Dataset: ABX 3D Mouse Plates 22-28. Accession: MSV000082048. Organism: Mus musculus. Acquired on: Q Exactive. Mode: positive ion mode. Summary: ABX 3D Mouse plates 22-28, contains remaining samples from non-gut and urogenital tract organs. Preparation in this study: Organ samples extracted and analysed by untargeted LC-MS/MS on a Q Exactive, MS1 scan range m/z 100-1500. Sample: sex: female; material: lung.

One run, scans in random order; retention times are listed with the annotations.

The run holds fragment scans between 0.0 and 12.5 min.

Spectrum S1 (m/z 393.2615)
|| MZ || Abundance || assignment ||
|| 57.070 || 16 || C4H9+ ||
|| 67.055 || 4 || C5H7+ ||
|| 69.070 || 3 ||  ||
|| 71.086 || 16 || C5H11+ ||
|| 81.070 || 9 || C6H9+ ||
|| 83.086 || 11 || C6H11+ ||
|| 85.102 || 9 || C6H13+ ||
|| 95.086 || 15 || C7H11+ ||
|| 97.101 || 4 || C7H13+ ||
|| 98.984 || 27 ||  ||
|| 106.867 || 2 ||  ||
|| 109.101 || 9 || C8H13+ ||
|| 123.117 || 3 ||  ||
|| 143.977 || 2 ||  ||
|| 155.011 || 100 ||  ||
|| 183.042 || 20 ||  ||
|| 355.386 || 2 ||  ||
|| 393.261 || 48 || C21H38NaO5+ (precursor) ||
Assignment: Ion formula C21H38NaO5+; adduct and structure open. This ion alone may not settle the call. Retention time: 385 s.

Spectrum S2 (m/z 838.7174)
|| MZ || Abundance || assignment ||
|| 79.894 || 3 ||  ||
|| 82.065 || 4 || C5H8N+ ||
|| 191.237 || 2 ||  ||
|| 194.119 || 3 ||  ||
|| 252.270 || 5 ||  ||
|| 264.269 || 100 || C18H34N+ ||
|| 265.273 || 15 ||  ||
|| 282.279 || 4 || C18H36NO+ ||
|| 292.300 || 33 || C20H38N+ ||
|| 297.988 || 2 ||  ||
|| 357.319 || 3 ||  ||
|| 625.276 || 3 ||  ||
Assignment: [M+H]+ of HexCer 44:2;O2, C50H95NO8 (rule-based lipid annotation). Only the total of carbons and double bonds is known. Retention time: 598 s.

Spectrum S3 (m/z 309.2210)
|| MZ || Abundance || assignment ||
|| 55.055 || 2 || C4H7+ ||
|| 67.055 || 4 || C5H7+ ||
|| 69.070 || 3 || C5H9+ ||
|| 71.086 || 3 || C5H11+ ||
|| 72.905 || 2 ||  ||
|| 81.070 || 3 || C6H9+ ||
|| 93.070 || 5 || C7H9+ ||
|| 95.085 || 3 || C7H11+ ||
|| 97.101 || 3 || C7H13+ ||
|| 99.080 || 3 || C6H11O+ ||
|| 125.095 || 3 || C8H13O+ loss of C14H16 ||
|| 129.070 || 3 || C10H9+ loss of C12H20O ||
|| 147.116 || 3 || C11H15+ loss of C11H14O ||
|| 151.112 || 3 || C10H15O+ loss of C12H14 ||
|| 159.080 || 5 || C11H11O+ loss of C11H18 ||
|| 159.116 || 4 || C12H15+ loss of C10H14O ||
|| 167.086 || 3 || C13H11+ loss of C9H18O ||
|| 180.088 || 2 ||  ||
|| 181.101 || 2 || C14H13+ loss of C8H16O ||
|| 183.117 || 2 || C14H15+ loss of C8H14O ||
|| 209.133 || 2 || C16H17+ loss of C6H12O ||
|| 249.163 || 3 || C19H21+ loss of C3H8O ||
|| 265.194 || 3 ||  ||
|| 277.217 || 4 ||  ||
|| 291.211 || 22 || C22H27+ loss of H2O ||
|| 292.212 || 3 ||  ||
|| 309.221 || 100 || C22H29O+ (precursor) ||
Assignment: Best ion formula, uncertain: C22H29O+. Retention time: 392 s.

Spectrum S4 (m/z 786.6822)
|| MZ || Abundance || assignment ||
|| 57.070 || 5 ||  ||
|| 60.045 || 28 ||  ||
|| 67.055 || 13 ||  ||
|| 69.070 || 7 ||  ||
|| 70.065 || 4 ||  ||
|| 71.086 || 4 ||  ||
|| 81.070 || 17 ||  ||
|| 83.086 || 12 ||  ||
|| 85.102 || 4 ||  ||
|| 95.086 || 24 || C7H11+ ||
|| 109.101 || 6 ||  ||
|| 123.117 || 3 ||  ||
|| 184.073 || 47 || C9H12O4+• ||
|| 188.089 || 3 ||  ||
|| 254.284 || 5 ||  ||
|| 266.284 || 51 || C18H36N+ ||
|| 284.295 || 100 || C18H38NO+ ||
|| 285.299 || 4 ||  ||
|| 302.306 || 17 || C18H40NO2+ ||
|| 340.358 || 49 || C22H46NO+ ||
|| 382.330 || 4 ||  ||
|| 429.234 || 4 ||  ||
|| 588.605 || 5 ||  ||
|| 606.619 || 82 || C40H80NO2+ loss of C6H12O6 ||
|| 607.624 || 18 ||  ||
|| 624.628 || 17 ||  ||
Assignment: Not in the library, but it fragments like HexCer 34:0;O2 offset by +84.0939 = +C6H12. Ion C46H92NO8+, neutral C46H91NO8. The formula is firmer than the structure. Retention time: 554 s.

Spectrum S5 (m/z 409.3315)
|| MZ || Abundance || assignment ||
|| 57.070 || 100 || C4H9+ ||
|| 69.070 || 12 || C5H9+ ||
|| 71.086 || 72 || C5H11+ ||
|| 76.976 || 6 ||  ||
|| 83.086 || 8 || C6H11+ ||
|| 85.101 || 64 || C6H13+ ||
|| 97.101 || 7 || C7H13+ ||
|| 117.015 || 7 ||  ||
|| 151.076 || 45 || C9H11O2+ ||
|| 163.076 || 13 || C10H11O2+ ||
|| 165.092 || 27 || C10H13O2+ ||
|| 169.026 || 10 ||  ||
|| 177.091 || 17 || C11H13O2+ ||
|| 179.108 || 13 || C11H15O2+ ||
|| 191.108 || 8 || C12H15O2+ ||
|| 205.123 || 10 || C13H17O2+ ||
|| 267.122 || 6 ||  ||
|| 291.171 || 9 ||  ||
|| 348.171 || 7 ||  ||
Assignment: Best ion formula, uncertain: C25H45O4+. Retention time: 510 s.

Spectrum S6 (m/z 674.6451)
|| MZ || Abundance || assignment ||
|| 57.070 || 5 || C4H9+ ||
|| 59.049 || 3 ||  ||
|| 67.055 || 4 ||  ||
|| 69.059 || 3 ||  ||
|| 69.071 || 3 ||  ||
|| 71.086 || 3 ||  ||
|| 81.070 || 4 ||  ||
|| 82.066 || 4 ||  ||
|| 85.101 || 3 ||  ||
|| 93.070 || 3 ||  ||
|| 95.085 || 7 || C7H11+ ||
|| 107.086 || 4 ||  ||
|| 109.102 || 7 || C8H13+ ||
|| 121.101 || 4 || C9H13+ ||
|| 201.832 || 3 ||  ||
|| 252.268 || 23 || C17H34N+ ||
|| 261.178 || 3 ||  ||
|| 264.269 || 100 || C18H34N+ ||
|| 265.273 || 6 ||  ||
|| 282.279 || 12 || C18H36NO+ ||
|| 292.299 || 31 || C20H38N+ ||
|| 613.091 || 4 ||  ||
Assignment: [M+H]+ of Cer 44:3;O2, C44H83NO3 (rule-based lipid annotation). Retention time: 576 s.

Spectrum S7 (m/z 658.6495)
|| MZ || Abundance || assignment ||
|| 56.914 || 3 ||  ||
|| 57.070 || 20 || C4H9+ ||
|| 58.029 || 3 ||  ||
|| 59.953 || 3 ||  ||
|| 69.070 || 3 ||  ||
|| 95.086 || 4 ||  ||
|| 178.852 || 4 ||  ||
|| 252.269 || 12 || C17H34N+ ||
|| 264.268 || 100 || C18H34N+ ||
|| 265.272 || 6 ||  ||
|| 282.279 || 7 || C18H36NO+ ||
|| 292.300 || 17 || C20H38N+ ||
|| 355.807 || 3 ||  ||
|| 497.387 || 4 ||  ||
|| 646.829 || 4 ||  ||
Assignment: Cer 18:1;O2/26:1, C44H85NO3, [M+H-H2O]+; ceramide by its class-specific fragments. Retention time: 601 s.

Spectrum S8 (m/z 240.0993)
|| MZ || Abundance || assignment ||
|| 84.960 || 1 ||  ||
|| 85.101 || 2 ||  ||
|| 86.097 || 80 || C5H12N+ loss of C3H7O5P ||
|| 125.000 || 82 || C2H6O4P+ loss of C6H13NO ||
|| 181.026 || 52 || C5H10O5P+ loss of C3H9N ||
|| 240.100 || 100 || C8H19NO5P+ (precursor) ||
Assignment: Ion formula C8H19NO5P+; adduct and structure open. Possibly formed in the source. Retention time: 366 s.

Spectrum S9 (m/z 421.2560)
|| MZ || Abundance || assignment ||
|| 58.961 || 1 ||  ||
|| 92.866 || 2 ||  ||
|| 403.246 || 28 || C22H36NaO5+ loss of H2O ||
|| 421.258 || 100 || C22H38NaO6+ (precursor) ||
Assignment: Ion formula C22H38NaO6+; adduct and structure open. Retention time: 259 s.

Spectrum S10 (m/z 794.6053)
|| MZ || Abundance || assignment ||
|| 72.006 || 2 ||  ||
|| 86.097 || 11 || C5H12N+ ||
|| 125.000 || 4 ||  ||
|| 184.074 || 100 || C5H15NO4P+ ||
|| 185.077 || 2 ||  ||
|| 264.269 || 26 || C18H34N+ ||
|| 265.272 || 3 ||  ||
|| 356.280 || 2 ||  ||
|| 405.715 || 2 ||  ||
Assignment: ether phosphatidylcholine; PC O-38:5; C46H84NO7P; [M+H]+. Retention time: 577 s.

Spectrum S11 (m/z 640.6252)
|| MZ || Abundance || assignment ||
|| 60.045 || 43 || C2H6NO+ ||
|| 67.055 || 17 || C5H7+ ||
|| 69.070 || 9 || C5H9+ ||
|| 70.066 || 8 || C4H8N+ ||
|| 81.070 || 16 || C6H9+ ||
|| 95.086 || 34 || C7H11+ ||
|| 97.101 || 15 || C7H13+ ||
|| 109.102 || 9 || C8H13+ ||
|| 123.116 || 7 || C9H15+ ||
|| 185.965 || 9 ||  ||
|| 254.285 || 11 || C17H36N+ ||
|| 266.284 || 100 || C18H36N+ ||
|| 283.263 || 10 || C18H35O2+ ||
|| 284.295 || 74 || C18H38NO+ ||
|| 356.355 || 16 ||  ||
|| 605.616 || 9 ||  ||
|| 622.615 || 68 || C40H80NO3+ loss of H2O ||
|| 623.624 || 13 ||  ||
|| 630.410 || 8 ||  ||
Assignment: C40H82NO4+; most likely C40H81NO4 as [M+H]+. No structure assigned. Retention time: 489 s.
